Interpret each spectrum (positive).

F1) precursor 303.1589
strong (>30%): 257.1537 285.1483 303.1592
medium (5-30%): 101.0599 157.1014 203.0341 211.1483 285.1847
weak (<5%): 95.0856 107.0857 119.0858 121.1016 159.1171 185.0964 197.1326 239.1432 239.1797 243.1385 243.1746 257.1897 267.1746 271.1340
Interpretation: Ion formula C18H23O4+; adduct and structure open. Elutes at 16.6 min.
Peak formulas, by exact mass: 303.1592 precursor; 285.1483 C18H21O3+ loss of H2O; 257.1537 C17H21O2+ loss of CH2O2; 211.1483 C16H19+ loss of C2H4O4; 203.0341 C11H7O4+; 157.1014 C12H13+; 101.0599 C5H9O2+

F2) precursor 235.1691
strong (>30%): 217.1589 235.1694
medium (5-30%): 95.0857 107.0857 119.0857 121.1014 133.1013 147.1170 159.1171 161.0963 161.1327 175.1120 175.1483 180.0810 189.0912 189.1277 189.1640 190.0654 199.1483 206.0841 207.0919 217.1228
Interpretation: Ion formula C15H23O2+; adduct and structure open. Elutes at 16.6 min.
Peak formulas, by exact mass: 235.1694 precursor; 217.1589 C15H21O+ loss of H2O; 199.1483 C15H19+ loss of 2 H2O; 189.1640 C14H21+ loss of CH2O2; 189.1277 C13H17O+ loss of C2H6O; 175.1483 C13H19+ loss of C2H4O2; 175.1120 C12H15O+ loss of C3H8O; 161.1327 C12H17+ loss of C3H6O2; 161.0963 C11H13O+ loss of C4H10O; 159.1171 C12H15+ loss of C3H8O2; 147.1170 C11H15+ loss of C4H8O2; 133.1013 C10H13+; 121.1014 C9H13+; 119.0857 C9H11+; 107.0857 C8H11+; 95.0857 C7H11+

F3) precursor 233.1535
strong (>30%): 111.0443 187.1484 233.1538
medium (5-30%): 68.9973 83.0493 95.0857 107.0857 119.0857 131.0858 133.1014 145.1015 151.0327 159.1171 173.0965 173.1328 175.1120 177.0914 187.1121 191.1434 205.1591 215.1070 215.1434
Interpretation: Ion formula C15H21O2+; adduct and structure open. Elutes at 16.6 min.
Peak formulas, by exact mass: 233.1538 precursor; 215.1434 C15H19O+ loss of H2O; 205.1591 C14H21O+ loss of CO; 191.1434 C13H19O+ loss of C2H2O; 187.1484 C14H19+ loss of CH2O2; 187.1121 C13H15O+ loss of C2H6O; 177.0914 C11H13O2+ loss of C4H8; 175.1120 C12H15O+ loss of C3H6O; 173.1328 C13H17+ loss of C2H4O2; 173.0965 C12H13O+ loss of C3H8O; 159.1171 C12H15+ loss of C3H6O2; 145.1015 C11H13+ loss of C4H8O2; 133.1014 C10H13+; 131.0858 C10H11+; 119.0857 C9H11+; 111.0443 C6H7O2+; 107.0857 C8H11+; 95.0857 C7H11+; 83.0493 C5H7O+; 68.9973 C3HO2+

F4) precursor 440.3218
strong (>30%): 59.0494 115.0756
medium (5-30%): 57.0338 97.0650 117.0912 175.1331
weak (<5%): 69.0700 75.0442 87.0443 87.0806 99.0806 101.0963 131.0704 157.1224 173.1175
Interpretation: Likely formula C21H42O8 ([M+NH4]+, ion C21H46NO8+). Likely class: Organooxygen compounds. Elutes at 16.6 min.
Ranked candidates for C21H42O8 [M+NH4]+: CC(O)COC(C)COC(C)COC(C)COC(C)COC(C)COCC1CO1 (in silico) (0.10); CC(=O)COC(C)COC(C)COC(C)COC(C)COC(C)COC(C)CO (in silico) (0.03); not listed (0.87)
Peak formulas, by exact mass: 175.1331 C9H19O3+; 117.0912 C6H13O2+; 115.0756 C6H11O2+; 99.0806 C6H11O+; 97.0650 C6H9O+; 69.0700 C5H9+; 59.0494 C3H7O+; 57.0338 C3H5O+

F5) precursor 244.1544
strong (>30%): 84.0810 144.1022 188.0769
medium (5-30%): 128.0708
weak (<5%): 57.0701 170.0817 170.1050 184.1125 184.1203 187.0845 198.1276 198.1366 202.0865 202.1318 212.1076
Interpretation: Ion formula C12H22NO4+; adduct and structure open. Likely class: Piperidines. Elutes at 16.7 min.
Peak formulas, by exact mass: 144.1022 C7H14NO2+; 128.0708 C6H10NO2+; 84.0810 C5H10N+

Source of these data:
Instrument: Q Exactive HF
Setting: river, Luxembourg monitoring
Extract: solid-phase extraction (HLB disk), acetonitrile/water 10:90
Method: LC-HRMS Q Exactive HF, positive mode
Material: river surface water
Dataset: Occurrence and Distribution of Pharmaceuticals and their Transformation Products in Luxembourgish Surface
